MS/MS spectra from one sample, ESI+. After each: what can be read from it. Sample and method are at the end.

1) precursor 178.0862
149.0136 6
133.0809 13
132.0802 100 C9H10N+
131.0711 5
130.0685 8
117.0576 17 C8H7N+•
115.0534 12 C9H7+
106.0646 11 C7H8N+
105.0703 8 C8H9+
Result: Ion C10H12NO2+, likely [M+H]+ of C10H11NO2; structure open. Retention 3.0 min.
Structure candidates for C10H11NO2 [M+H]+, most likely first: 44% 1,2,3,4-tetrahydroquinoline-2-carboxylic acid, O=C(O)C1CCc2ccccc2N1; 4% 1,2,3,4-tetrahydroquinolin-2-yl formate, O=COC1CCc2ccccc2N1; 52% something else

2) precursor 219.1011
174.0988 11
173.0957 100 C12H13O+
146.1043 9
145.1013 81 C11H13+
143.0865 10 C11H11+
131.0851 17 C10H11+
131.0491 10 C9H7O+
129.0699 7 C10H9+
117.0699 22 C9H9+
91.0541 8 C7H7+
Result: The ion is C13H15O3+. Retention 4.2 min.

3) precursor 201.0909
173.0981 36
155.0843 15
145.1013 100 C11H13+
143.0863 12 C11H11+
131.0849 19 C10H11+
131.0486 26 C9H7O+
130.0773 27 C10H10+•
128.0618 11 C10H8+•
117.0698 35 C9H9+
91.0552 16 C7H7+
Result: The ion is C13H13O2+. Retention 4.2 min.
Structure candidates, most likely first: 5% 2-(1-oxo-3,4-dihydro-2H-naphthalen-2-yl)propanoic acid, CC(C(=O)O)C1CCc2ccccc2C1=O as [M+H-H2O]+; 4% 2-(2-methyl-1-oxo-3,4-dihydronaphthalen-2-yl)acetic acid, CC1(CC(=O)O)CCc2ccccc2C1=O as [M+H-H2O]+; 4% 6,7,8,9-tetrahydrodibenzofuran-2-carbaldehyde, O=Cc1ccc2oc3c(c2c1)CCCC3 as [M+H]+; 87% something else

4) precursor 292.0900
292.0896 88 C17H14N3S+ precursor
260.1127 7
259.1115 8
248.1159 6
164.0367 7
163.0322 100 C8H7N2S+
160.0218 6 C9H6NS+
136.0222 11 C7H6NS+
130.0653 28 C9H8N+
123.1176 5
Result: The ion is C17H14N3S+. Retention 4.5 min.
Structure candidates for C17H13N3S [M+H]+, most likely first: 11% Cc1ccc2nc(Sc3cccc4cccnc34)[nH]c2c1 (in silico); 89% something else

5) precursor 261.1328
170.0534 3
169.0494 70
153.0233 3
142.0570 3
141.0545 100 C7H9O3+
123.0443 11
113.0604 24 C6H9O2+
97.0656 10 C6H9O+
95.0492 46 C6H7O+
71.0492 3
Result: Ion C12H21O6+, likely [M+H]+ of C12H20O6; structure open. Retention 4.0 min.

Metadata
Source: Ceratotherium simum simum
MS platform: maXis
Preparation in this study: Serum extracted with methanol; C18 reversed-phase UHPLC on Bruker maXis Q-TOF, positive mode LC-MS/MS.
Treatment: undigested
Material: serum
Extract: methanol
Data set: SD Zoo - Rhino serum - 2020
Repository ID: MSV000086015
